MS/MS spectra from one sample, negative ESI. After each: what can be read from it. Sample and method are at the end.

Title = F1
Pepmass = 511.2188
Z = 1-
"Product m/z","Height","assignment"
"59.0138","100","C2H3O2-"
"166.0637","14","C9H10O3-•"
"181.0872","23","C10H13O3-"
//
The ion is C25H35O11-. Collision energy 27.5.

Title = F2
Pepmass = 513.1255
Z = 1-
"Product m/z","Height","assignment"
"83.0139","16","C4H3O2-"
"109.0297","10","C6H5O2-"
"111.0089","27","C5H3O3-"
"113.0247","6","C5H5O3-"
"122.0377","8",""
"123.0455","4","C7H7O2-"
"125.0245","5","C6H5O3-"
"139.0040","30",""
"149.0246","11","C8H5O3-"
"156.0068","27","C6H4O5-•"
"157.0145","28","C6H5O5-"
"161.0245","6","C9H5O3-"
"177.0197","8","C9H5O4-"
"191.0351","12","C10H7O4-"
"193.0508","25","C10H9O4-"
"203.0356","7","C11H7O4-"
"205.0143","7",""
"206.0224","15","C10H6O5-•"
"207.0666","20","C11H11O4-"
"233.0457","5","C12H9O5-"
"234.0535","22","C12H10O5-•"
"275.0573","9","C14H11O6-"
"279.0511","9","C13H11O7-"
"279.0873","7","C14H15O6-"
"289.0721","17","C15H13O6-"
"307.0827","100","C15H15O7-"
"441.1031","5","C19H21O12-"
"513.1199","6","C22H25O14- (precursor)"
//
Likely formula C22H26O14 ([M-H]-, ion C22H25O14-). Collision energy 27.5.

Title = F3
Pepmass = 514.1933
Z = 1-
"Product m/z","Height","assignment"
"59.0139","100","C2H3O2-"
"61.9884","11",""
"69.0346","5","C4H5O-"
"71.0139","50","C3H3O2-"
"73.0295","24","C3H5O2-"
"83.0140","5","C4H3O2-"
"85.0295","17","C4H5O2-"
"89.0245","34","C3H5O3-"
"97.0296","12","C5H5O2-"
"101.0245","37","C4H5O3-"
"103.0402","34","C4H7O3-"
"113.0246","5","C5H5O3-"
"119.0352","19","C4H7O4-"
"125.0246","44","C6H5O3-"
"145.0508","7","C6H9O4-"
"148.0533","38","C9H8O2-•"
"163.0612","35","C6H11O5-"
"163.0763","13","C10H11O2-"
"205.0717","4","C8H13O6-"
"247.0820","11","C10H15O7-"
"307.1031","25","C12H19O9-"
//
The ion is C23H32NO12-. Collision energy 27.5.

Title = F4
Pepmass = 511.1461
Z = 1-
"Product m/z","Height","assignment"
"133.0297","8","C8H5O2-"
"177.0194","100","C9H5O4-"
"381.0825","5","C17H17O10-"
"511.1453","6","C23H27O13- (precursor)"
//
Likely formula C23H28O13 ([M-H]-, ion C23H27O13-). Collision energy 27.5.

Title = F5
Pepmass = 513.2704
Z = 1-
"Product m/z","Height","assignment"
"59.0139","13","C2H3O2-"
"61.9884","6",""
"71.0139","8","C3H3O2-"
"82.9542","6",""
"101.0245","5","C4H5O3-"
"125.0246","8","C6H5O3-"
"133.0296","10","C8H5O2-"
"135.0454","4","C8H7O2-"
"149.0612","5","C9H9O2-"
"149.9959","4",""
"150.0688","79","C9H10O2-•"
"161.0246","26","C9H5O3-"
"163.0766","16","C10H11O2-"
"164.0845","20","C10H12O2-•"
"168.0063","9","C7H4O5-•"
"171.1027","20","C9H15O3-"
"177.0192","5","C9H5O4-"
"179.0362","6","C9H7O4-"
"179.1079","49","C11H15O2-"
"333.2070","9","C20H29O4-"
"336.1956","9","C19H28O5-•"
"350.2092","13","C20H30O5-•"
"351.2177","77","C20H31O5-"
"352.2222","5",""
"513.2706","100","C26H41O10- (precursor)"
//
Likely formula C26H42O10 ([M-H]-, ion C26H41O10-). Collision energy 27.5.

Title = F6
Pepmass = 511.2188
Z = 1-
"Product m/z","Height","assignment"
"59.0137","5","C2H3O2-"
"61.9883","14",""
"71.0138","6","C3H3O2-"
"124.0163","4",""
"134.0368","4",""
"137.0244","9","C7H5O3-"
"138.0323","8","C7H6O3-•"
"150.0323","8","C8H6O3-•"
"151.0402","15","C8H7O3-"
"164.0473","4",""
"165.0555","8","C9H9O3-"
"177.0195","7","C9H5O4-"
"177.0557","19","C10H9O3-"
"219.1023","5","C13H15O3-"
"260.0464","5",""
"261.0392","11",""
"277.1446","38","C16H21O4-"
"287.1652","8","C18H23O3-"
"289.1448","58","C17H21O4-"
"290.1488","5",""
"304.1684","21","C18H24O4-•"
"305.1754","10","C18H25O4-"
"331.0816","4",""
"331.1531","5",""
"348.1581","50","C19H24O6-•"
"349.1310","4","C18H21O7-"
"349.1654","53","C19H25O6-"
"511.2170","100","C25H35O11- (precursor)"
//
The ion is C25H35O11-. Collision energy 27.5.

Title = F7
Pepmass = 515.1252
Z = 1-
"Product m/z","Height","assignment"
"59.0138","69","C2H3O2-"
"71.0139","43","C3H3O2-"
"72.9932","8","C2HO3-"
"73.0295","5","C3H5O2-"
"75.0088","5","C2H3O3-"
"85.0296","14","C4H5O2-"
"89.0246","52","C3H5O3-"
"93.0347","11","C6H5O-"
"99.0089","6","C4H3O3-"
"101.0244","20","C4H5O3-"
"112.9882","5","C4HO4-"
"113.0245","22","C5H5O3-"
"115.0037","5","C4H3O4-"
"119.0352","20","C4H7O4-"
"129.0192","5","C5H5O4-"
"133.0148","13","C4H5O5-"
"142.9988","18","C5H3O5-"
"143.0353","5","C6H7O4-"
"161.0249","7","C9H5O3-"
"161.0461","7","C6H9O5-"
"172.9685","7",""
"173.0096","5","C6H5O6-"
"173.0454","17","C7H9O5-"
"179.0565","30","C6H11O6-"
"191.0569","19","C7H11O6-"
"323.0776","6","C15H15O8-"
"341.1094","100","C12H21O11-"
"342.1132","6",""
//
The ion is C18H27O17-. Collision energy 27.5.

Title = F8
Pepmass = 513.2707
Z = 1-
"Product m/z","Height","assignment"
"59.0139","58","C2H3O2-"
"61.9884","6",""
"71.0139","33","C3H3O2-"
"73.0295","4","C3H5O2-"
"80.9653","9",""
"83.0139","3","C4H3O2-"
"85.0296","9","C4H5O2-"
"89.0245","22","C3H5O3-"
"95.0137","3","C5H3O2-"
"99.0452","6","C5H7O2-"
"101.0245","22","C4H5O3-"
"113.0246","11","C5H5O3-"
"119.0351","9","C4H7O4-"
"125.0246","4","C6H5O3-"
"135.0452","3","C8H7O2-"
"150.0688","14","C9H10O2-•"
"163.0763","2","C10H11O2-"
"164.0844","4",""
"168.0066","3",""
"171.1030","3","C9H15O3-"
"177.0195","7","C9H5O4-"
"179.0351","3","C9H7O4-"
"179.1078","10","C11H15O2-"
"192.0426","2",""
"207.0665","4","C11H11O4-"
"333.2068","8","C20H29O4-"
"351.2176","14","C20H31O5-"
"513.2701","100","C26H41O10- (precursor)"
//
The ion is C26H41O10-. Collision energy 27.5.

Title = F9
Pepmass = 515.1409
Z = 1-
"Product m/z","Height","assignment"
"85.0296","9","C4H5O2-"
"133.0298","7","C8H5O2-"
"161.0246","48","C9H5O3-"
"191.0562","100","C7H11O6-"
"323.0774","42","C15H15O8-"
"515.1410","30","C22H27O14- (precursor)"
//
The ion is C22H27O14-. Collision energy 27.5.

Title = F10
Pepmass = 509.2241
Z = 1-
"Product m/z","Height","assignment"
"59.0139","17","C2H3O2-"
"71.0139","14","C3H3O2-"
"73.0295","5","C3H5O2-"
"85.0296","5","C4H5O2-"
"87.0090","4","C3H3O3-"
"101.0246","8","C4H5O3-"
"135.0454","4","C8H7O2-"
"215.1652","20","C12H23O3-"
"377.2184","100","C18H33O8-"
"378.2211","5",""
//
The ion is C22H37O13-. Collision energy 27.5.

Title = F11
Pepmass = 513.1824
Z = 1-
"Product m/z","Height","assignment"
"59.0139","16","C2H3O2-"
"71.0138","11","C3H3O2-"
"85.0659","100","C5H9O-"
"89.0244","12","C3H5O3-"
"101.0245","12","C4H5O3-"
"113.0246","6","C5H5O3-"
"113.0609","17","C6H9O2-"
"115.0403","14","C5H7O3-"
"125.0248","10","C6H5O3-"
"129.0556","5","C6H9O3-"
"157.0502","5","C7H9O4-"
"179.0565","7","C6H11O6-"
"189.0768","11","C8H13O5-"
//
The ion is C20H33O15-. Collision energy 27.5.

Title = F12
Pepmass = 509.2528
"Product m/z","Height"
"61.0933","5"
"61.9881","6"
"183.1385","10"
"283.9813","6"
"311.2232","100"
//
No confident match or formula. Collision energy 27.5.

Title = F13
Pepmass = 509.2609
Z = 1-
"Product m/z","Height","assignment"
"55.0187","1","C3H3O-"
"57.0344","2","C3H5O-"
"59.0139","14","C2H3O2-"
"61.9883","31",""
"71.0139","13","C3H3O2-"
"72.9931","3","C2HO3-"
"73.0294","6","C3H5O2-"
"83.0138","2","C4H3O2-"
"85.0295","6","C4H5O2-"
"87.0088","2","C3H3O3-"
"89.0245","4","C3H5O3-"
"99.0088","2","C4H3O3-"
"101.0245","7","C4H5O3-"
"113.0245","2","C5H5O3-"
"114.9341","1",""
"125.0246","2","C6H5O3-"
"135.0450","2","C8H7O2-"
"161.0247","2","C9H5O3-"
"215.1653","24","C12H23O3-"
"359.2073","3","C18H31O7-"
"377.2182","32","C18H33O8-"
"378.2221","2",""
"509.2606","100","C23H41O12- (precursor)"
//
The ion is C23H41O12-. Collision energy 27.5.

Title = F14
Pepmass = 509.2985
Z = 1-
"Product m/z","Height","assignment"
"55.0188","1","C3H3O-"
"57.0346","1","C3H5O-"
"59.0138","14","C2H3O2-"
"61.9884","1",""
"71.0139","9","C3H3O2-"
"71.0502","1","C4H7O-"
"72.9933","1","C2HO3-"
"73.0295","2","C3H5O2-"
"83.0139","2","C4H3O2-"
"85.0296","4","C4H5O2-"
"87.0089","1","C3H3O3-"
"89.0245","4","C3H5O3-"
"93.0344","1","C6H5O-"
"95.0140","1","C5H3O2-"
"99.0090","1","C4H3O3-"
"101.0245","7","C4H5O3-"
"113.0245","3","C5H5O3-"
"119.0350","1","C4H7O4-"
"139.0402","2","C7H7O3-"
"143.1083","1","C8H15O2-"
"160.0407","3",""
"165.0560","1","C9H9O3-"
"215.1657","1","C12H23O3-"
"301.2388","2","C17H33O4-"
"329.2333","5","C18H33O5-"
"347.2437","6","C18H35O6-"
"377.2159","3",""
"509.2983","100","C24H45O11- (precursor)"
//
Likely formula C24H46O11 ([M-H]-, ion C24H45O11-). Class: Fatty Acyls. Collision energy 27.5.

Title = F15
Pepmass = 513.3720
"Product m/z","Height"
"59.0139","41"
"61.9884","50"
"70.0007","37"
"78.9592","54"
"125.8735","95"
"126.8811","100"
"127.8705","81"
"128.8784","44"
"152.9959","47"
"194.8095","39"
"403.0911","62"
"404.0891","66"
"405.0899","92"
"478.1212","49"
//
Unassigned. Collision energy 27.5.

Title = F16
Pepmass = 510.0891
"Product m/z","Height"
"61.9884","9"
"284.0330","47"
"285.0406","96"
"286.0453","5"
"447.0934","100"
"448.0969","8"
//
Not annotated. Collision energy 27.5.

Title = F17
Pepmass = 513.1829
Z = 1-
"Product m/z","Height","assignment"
"59.0139","14","C2H3O2-"
"71.0139","9","C3H3O2-"
"85.0660","100","C5H9O-"
"89.0245","10","C3H5O3-"
"101.0246","11","C4H5O3-"
"113.0246","4","C5H5O3-"
"113.0610","18","C6H9O2-"
"115.0403","15","C5H7O3-"
"125.0247","5","C6H5O3-"
"129.0560","5","C6H9O3-"
"157.0505","5","C7H9O4-"
"179.0563","8","C6H11O6-"
"189.0772","9","C8H13O5-"
"339.0508","5",""
//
The ion is C20H33O15-. Collision energy 27.5.

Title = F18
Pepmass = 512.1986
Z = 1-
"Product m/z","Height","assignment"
"59.0138","14","C2H3O2-"
"71.0139","23","C3H3O2-"
"71.0502","3","C4H7O-"
"73.0295","5","C3H5O2-"
"83.0140","1","C4H3O2-"
"85.0296","3","C4H5O2-"
"88.0406","3","C3H6NO2-"
"89.0245","14","C3H5O3-"
"97.0295","1","C5H5O2-"
"99.0090","8","C4H3O3-"
"99.0455","1","C5H7O2-"
"101.0245","8","C4H5O3-"
"113.0248","3","C5H5O3-"
"116.0353","2","C4H6NO3-"
"119.0351","1","C4H7O4-"
"125.0246","3","C6H5O3-"
"131.0351","2","C5H7O4-"
"146.0824","27","C6H12NO3-"
"149.0457","2","C5H9O5-"
"161.0461","2","C6H9O5-"
"191.0558","1","C7H11O6-"
"233.0667","3","C9H13O7-"
"263.1144","1","C11H19O7-"
"308.1371","4",""
"380.1551","1","C15H26NO10-"
"395.1541","2",""
"440.1770","3","C17H30NO12-"
"512.1985","100","C20H34NO14- (precursor)"
//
Best ion formula, uncertain: C20H34NO14-. Collision energy 27.5.

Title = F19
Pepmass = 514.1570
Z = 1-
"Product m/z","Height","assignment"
"59.0139","83","C2H3O2-"
"61.9882","9",""
"71.0139","53","C3H3O2-"
"73.0295","5","C3H5O2-"
"83.0140","4","C4H3O2-"
"85.0296","10","C4H5O2-"
"87.0088","5","C3H3O3-"
"89.0245","57","C3H5O3-"
"101.0246","27","C4H5O3-"
"113.0246","24","C5H5O3-"
"119.0352","19","C4H7O4-"
"131.0378","17","C8H5NO-•"
"143.0348","6","C6H7O4-"
"146.0613","13","C9H8NO-"
"148.0403","13","C8H6NO2-"
"161.0456","6","C6H9O5-"
"175.0271","5",""
"179.0563","22","C6H11O6-"
"189.0427","14","C10H7NO3-•"
"190.0511","60","C10H8NO3-"
"191.0555","5",""
"192.0067","8",""
"207.0294","6","C10H7O5-"
"334.0930","16","C16H16NO7-"
"341.1093","48","C12H21O11-"
"352.1029","4","C16H18NO8-"
"514.1572","100","C22H28NO13- (precursor)"
//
The ion is C22H28NO13-. Collision energy 27.5.

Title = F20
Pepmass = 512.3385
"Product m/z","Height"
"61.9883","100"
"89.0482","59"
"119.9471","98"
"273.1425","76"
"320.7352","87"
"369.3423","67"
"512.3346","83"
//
No annotation. Collision energy 27.5.

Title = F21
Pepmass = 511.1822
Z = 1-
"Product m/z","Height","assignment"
"59.0139","10","C2H3O2-"
"61.9883","11",""
"87.0453","7","C4H7O2-"
"108.0218","39","C6H4O2-•"
"123.0454","17","C7H7O2-"
"125.0246","9","C6H5O3-"
"135.0453","6","C8H7O2-"
"137.0976","7","C9H13O-"
"150.0324","12","C8H6O3-•"
"151.0403","15","C8H7O3-"
"152.0116","77","C7H4O4-•"
"155.1079","24","C9H15O2-"
"163.0403","15","C9H7O3-"
"167.0351","100","C8H7O4-"
"168.0066","8",""
"181.0876","4","C10H13O3-"
"199.0976","28","C10H15O4-"
"205.0871","38","C12H13O3-"
"206.0949","14","C12H14O3-•"
"241.1072","8",""
"283.1188","15","C14H19O6-"
"290.1524","88","C17H22O4-•"
"305.1759","43","C18H25O4-"
"343.1387","7","C16H23O8-"
"349.1652","12","C19H25O6-"
//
The ion is C24H31O12-. Collision energy 27.5.

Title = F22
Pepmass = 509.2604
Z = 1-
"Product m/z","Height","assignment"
"59.0138","7","C2H3O2-"
"71.0139","10","C3H3O2-"
"73.0295","6","C3H5O2-"
"85.0296","5","C4H5O2-"
"87.0452","100","C4H7O2-"
"101.0245","8","C4H5O3-"
"377.2180","5","C18H33O8-"
"421.2088","4","C19H33O10-"
"509.2604","27","C23H41O12- (precursor)"
//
The ion is C23H41O12-. Collision energy 27.5.

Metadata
Study organism: Clematis chinensis
MS platform: Q Exactive
Dataset: Reference metabolome of Clematis chinensis, several tissues, redundant spectra removed
